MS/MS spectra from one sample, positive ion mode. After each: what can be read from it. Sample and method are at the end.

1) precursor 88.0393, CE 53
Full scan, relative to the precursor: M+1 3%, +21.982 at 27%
- major: 70.065	71.013 [C3H3O2+ (NH3 lost)]	88.039 [C3H6NO2+ (precursor)]
-> Composition C3H6NO2+; not identified further. Estimated probability 1.00. Retention time: 28.6 min.

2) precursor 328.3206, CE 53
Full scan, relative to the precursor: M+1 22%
- moderate: 57.070 [C4H9+]	58.894	70.065 [C4H8N+]	90.092 [C4H12NO+]	283.263 [C18H35O2+ (C2H7N lost)]
- major: 72.081 [C4H10N+]	328.321 [C20H42NO2+ (precursor)]
-> Ion C20H42NO2+, likely [M+H]+ of C20H41NO2; structure open. Likely class: Fatty Acyls. Estimated probability 0.98. Retention time: 28.7 min.
Structure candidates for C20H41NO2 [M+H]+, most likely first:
2-(dimethylamino)ethyl hexadecanoate, CCCCCCCCCCCCCCCC(=O)OCCN(C)C 0.16
1-(dimethylamino)ethyl hexadecanoate, CCCCCCCCCCCCCCCC(=O)OC(C)N(C)C 0.09
something else 0.75

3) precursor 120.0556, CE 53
- moderate: 56.050	58.065	68.013
- major: 52.019 [C3H2N+ (C3H4N2 lost)]	74.060	79.029 [C4H3N2+ (C2H3N lost)]
-> Composition C6H6N3+; not identified further. Estimated probability 0.99. Retention time: 28.8 min.

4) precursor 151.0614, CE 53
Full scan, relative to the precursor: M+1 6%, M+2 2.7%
- minor: 69.045 [C3H5N2+ (C3H2N2O lost)]	82.040 [C3H4N3+ (C3H3NO lost)]	92.003	94.040 [C4H4N3+ (C2H3NO lost)]	106.040 [C5H4N3+ (CH3NO lost)]	110.019	113.963	124.051 [C5H6N3O+ (HCN lost)]	131.974
- moderate: 55.029 [C2H3N2+ (C4H4N2O lost)]	87.004	110.035 [C4H4N3O+ (C2H3N lost)]	133.051 [C6H5N4+ (H2O lost)]
- major: 151.062 [C6H7N4O+ (precursor)]
-> Composition C6H7N4O+; not identified further. Likely class: Imidazopyrimidines. Estimated probability 1.00. Retention time: 28.6 min.

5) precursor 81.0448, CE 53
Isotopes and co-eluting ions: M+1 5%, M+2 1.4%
- major: 53.998	54.034 [C3H4N+ (HCN lost)]	81.045 [C4H5N2+ (precursor)]
-> Ion C4H5N2+, likely [M+H]+ of C4H4N2; structure open. Estimated probability 0.90. Retention time: 28.5 min.
Structure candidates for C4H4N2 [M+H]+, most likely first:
Pyrimidine, c1cncnc1 0.30
Pyrazine, c1cnccn1 0.17
Succinonitrile, N#CCCC#N 0.09
Pyridazine, c1ccnnc1 0.08
cyclobut-3-ene-1,2-diimine, N=c1ccc1=N 0.06
something else 0.30

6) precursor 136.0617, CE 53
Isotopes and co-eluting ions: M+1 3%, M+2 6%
- moderate: 92.002	92.024 [C4H2N3+ (CH4N2 lost)]	105.017	119.036 [C5H3N4+ (NH3 lost)]
- major: 136.062 [C5H6N5+ (precursor)]
-> Composition C5H6N5+; not identified further. Estimated probability 1.00. Retention time: 28.8 min.

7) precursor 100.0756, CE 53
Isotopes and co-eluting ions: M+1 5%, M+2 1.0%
- minor: 59.061
- moderate: 60.081
- major: 60.045 [C2H6NO+ (C3H4 lost)]
-> Composition C5H10NO+; not identified further. Estimated probability 1.00. Retention time: 28.5 min.

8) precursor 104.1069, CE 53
- minor: 87.044
- moderate: 60.081 [C3H10N+ (C2H4O lost)]
- major: 58.065 [C3H8N+ (C2H6O lost)]	104.107 [C5H14NO+ (precursor)]
-> Composition C5H14NO+; not identified further. Likely class: Organonitrogen compounds. Estimated probability 1.00. Retention time: 28.8 min.

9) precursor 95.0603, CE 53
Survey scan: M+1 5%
- major: 54.034 [C3H4N+ (C2H3N lost)]
-> Composition C5H7N2+; not identified further. Possibly formed in the source. Estimated probability 1.00. Retention time: 28.5 min.

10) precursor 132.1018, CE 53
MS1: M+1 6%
- minor: 132.102 [C6H14NO2+ (precursor)]
- moderate: 69.070 [C5H9+ (CH5NO2 lost)]	87.044 [C4H7O2+ (C2H7N lost)]
- major: 86.096 [C5H12N+ (CH2O2 lost)]
-> Ion C6H14NO2+, likely [M+H]+ of C6H13NO2; structure open. Likely class: Carboxylic acids and derivatives. Estimated probability 0.99. Retention time: 28.5 min.
Structure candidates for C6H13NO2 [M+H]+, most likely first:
Leucine, CC(C)CC(N)C(=O)O 0.27
Isoleucine, CCC(C)C(N)C(=O)O 0.07
Norleucine, CCCCC(N)C(=O)O 0.03
something else 0.63

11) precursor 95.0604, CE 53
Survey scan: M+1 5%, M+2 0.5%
- major: 54.034 [C3H4N+ (C2H3N lost)]
-> Composition C5H7N2+; not identified further. Estimated probability 1.00. Retention time: 28.9 min.

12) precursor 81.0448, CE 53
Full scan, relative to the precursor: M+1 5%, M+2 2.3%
- major: 53.998	54.034 [C3H4N+ (HCN lost)]	81.045 [C4H5N2+ (precursor)]
-> Ion C4H5N2+, likely [M+H]+ of C4H4N2; structure open. Estimated probability 0.90. Retention time: 28.9 min.
Structure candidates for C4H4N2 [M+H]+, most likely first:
Pyrimidine, c1cncnc1 0.30
Pyrazine, c1cnccn1 0.17
Succinonitrile, N#CCCC#N 0.09
Pyridazine, c1ccnnc1 0.08
cyclobut-3-ene-1,2-diimine, N=c1ccc1=N 0.06
something else 0.30

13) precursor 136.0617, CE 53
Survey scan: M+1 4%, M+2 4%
- moderate: 67.029 [C3H3N2+ (C2H3N3 lost)]	92.024 [C4H2N3+ (CH4N2 lost)]	119.035 [C5H3N4+ (NH3 lost)]
- major: 136.062 [C5H6N5+ (precursor)]
-> Composition C5H6N5+; not identified further. Estimated probability 1.00. Retention time: 28.5 min.

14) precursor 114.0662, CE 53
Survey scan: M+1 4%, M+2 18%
- minor: 50.959	68.049	72.045 [C3H6NO+ (CH2N2 lost)]	104.082
- moderate: 86.071 [C3H8N3+ (CO lost)]
- major: 114.066 [C4H8N3O+ (precursor)]
-> Composition C4H8N3O+; not identified further. Estimated probability 1.00. Retention time: 28.5 min.
Structure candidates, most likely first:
Creatinine, Cn1cc(O)nc1N as [M+H]+ 0.14
Creatine, CN(CC(=O)O)C(=N)N as [M+H-H2O]+ 0.12
something else 0.74

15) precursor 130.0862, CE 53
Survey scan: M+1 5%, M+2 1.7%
- minor: 57.070 [C4H9+ (C2H3NO2 lost)]	84.044 [C4H6NO+ (C2H6O lost)]
- moderate: 74.096 [C4H12N+ (C2O2 lost)]	84.081 [C5H10N+ (CH2O2 lost)]	85.040
- major: 71.013 [C3H3O2+ (C3H9N lost)]	88.039 [C3H6NO2+ (C3H6 lost)]
-> Ion C6H12NO2+, likely [M+H]+ of C6H11NO2; structure open. Estimated probability 0.95. Retention time: 28.6 min.
Structure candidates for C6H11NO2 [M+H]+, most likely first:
CC(C)NC(=O)C=CO (in silico) 0.09
3-propoxyprop-2-enamide, CCCOC=CC(N)=O 0.03
3-hydroxy-N-propylprop-2-enamide, CCCNC(=O)C=CO 0.03
something else 0.85

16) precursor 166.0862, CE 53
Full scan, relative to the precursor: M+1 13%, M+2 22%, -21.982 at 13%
- moderate: 56.050 [C3H6N+]	92.003	95.049 [C6H7O+ (C3H5NO lost)]	105.045	138.920
- major: 103.054 [C8H7+ (CH5NO2 lost)]	120.081 [C8H10N+ phenylalanine immonium]
-> [M+H]+ of C9H11NO2: Phenylalanine, NC(Cc1ccccc1)C(=O)O. Likely class: Carboxylic acids and derivatives. Estimated probability 0.93. Retention time: 28.4 min.
Structure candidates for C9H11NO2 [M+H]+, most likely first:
Phenylalanine, NC(Cc1ccccc1)C(=O)O 0.93
something else 0.07

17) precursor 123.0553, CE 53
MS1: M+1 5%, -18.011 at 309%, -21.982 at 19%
- moderate: 78.034 [C5H4N+ (CH3NO lost)]	80.050 [C5H6N+ (HNCO lost)]	90.078	95.061 [C5H7N2+ (CO lost)]	95.069	96.044 [C5H6NO+ (HCN lost)]	117.938
- major: 123.055 [C6H7N2O+ (precursor)]
-> Ion C6H7N2O+, likely [M+H]+ of C6H6N2O; structure open. Estimated probability 0.95. Retention time: 28.8 min.
Structure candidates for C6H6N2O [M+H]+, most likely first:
Nicotinamide, NC(=O)c1cccnc1 0.05
2-amino-4-iminocyclohexa-2,5-dien-1-one, N=C1C=CC(=O)C(N)=C1 0.05
Isonicotinamide, NC(=O)c1ccncc1 0.05
4,5-dihydro-1H-pyrrolo[3,4-b]pyrrol-6-one, O=C1NCc2cc[nH]c21 0.03
something else 0.82

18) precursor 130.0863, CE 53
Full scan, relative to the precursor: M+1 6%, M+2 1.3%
- minor: 74.096 [C4H12N+ (C2O2 lost)]
- moderate: 57.070 [C4H9+ (C2H3NO2 lost)]	84.081 [C5H10N+ (CH2O2 lost)]	85.040
- major: 71.013 [C3H3O2+ (C3H9N lost)]	88.039 [C3H6NO2+ (C3H6 lost)]
-> Ion C6H12NO2+, likely [M+H]+ of C6H11NO2; structure open. Estimated probability 0.95. Retention time: 28.9 min.
Structure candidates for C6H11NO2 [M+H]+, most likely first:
CC(C)NC(=O)C=CO (in silico) 0.09
3-propoxyprop-2-enamide, CCCOC=CC(N)=O 0.03
3-hydroxy-N-propylprop-2-enamide, CCCNC(=O)C=CO 0.03
something else 0.85

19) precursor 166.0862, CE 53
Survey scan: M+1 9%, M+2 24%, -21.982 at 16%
- moderate: 91.054 [C7H7+ benzyl/tropylium]	92.002	95.049 [C6H7O+ (C3H5NO lost)]	166.083
- major: 103.054 [C8H7+ (CH5NO2 lost)]	120.081 [C8H10N+ phenylalanine immonium]
-> [M+H]+ of C9H11NO2: Phenylalanine, NC(Cc1ccccc1)C(=O)O. Likely class: Carboxylic acids and derivatives. Estimated probability 0.94. Retention time: 28.7 min.
Structure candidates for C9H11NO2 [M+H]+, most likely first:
Phenylalanine, NC(Cc1ccccc1)C(=O)O 0.94
something else 0.06

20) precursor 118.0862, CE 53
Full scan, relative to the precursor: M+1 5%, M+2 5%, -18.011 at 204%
- moderate: 56.050 [C3H6N+ (C2H6O2 lost)]	58.066 [C3H8N+ (C2H4O2 lost)]	79.022	82.989
- major: 52.019 [C3H2N+ (C2H10O2 lost)]	74.060 [C3H8NO+ (C2H4O lost)]	79.029
-> Composition C5H12NO2+; not identified further. Estimated probability 0.99. Retention time: 28.4 min.

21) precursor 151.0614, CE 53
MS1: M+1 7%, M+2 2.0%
- minor: 52.941	58.968	67.029 [C3H3N2+ (C3H4N2O lost)]	69.045 [C3H5N2+ (C3H2N2O lost)]	79.029 [C4H3N2+ (C2H4N2O lost)]	82.040 [C3H4N3+ (C3H3NO lost)]	87.004	93.032 [C4H3N3+•]	106.040 [C5H4N3+ (CH3NO lost)]	108.056 [C5H6N3+ (HNCO lost)]	110.020	113.964	120.941	124.050 [C5H6N3O+ (HCN lost)]
- moderate: 55.029 [C2H3N2+ (C4H4N2O lost)]	94.040 [C4H4N3+ (C2H3NO lost)]	110.035 [C4H4N3O+ (C2H3N lost)]	133.051 [C6H5N4+ (H2O lost)]
- major: 151.062 [C6H7N4O+ (precursor)]
-> Composition C6H7N4O+; not identified further. Likely class: Imidazopyrimidines. Estimated probability 1.00. Retention time: 28.9 min.

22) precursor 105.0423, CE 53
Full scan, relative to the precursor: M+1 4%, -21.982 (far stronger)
- moderate: 54.983	59.069
- major: 64.016 [C2H3NNa+ (C2H3N lost)]
-> Composition C4H6N2Na+; not identified further. This ion alone may not settle the call. Estimated probability 0.91. Retention time: 28.6 min.

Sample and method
Acquired on: Thermo Q Exactive Orbitrap
Run type: blank
Project: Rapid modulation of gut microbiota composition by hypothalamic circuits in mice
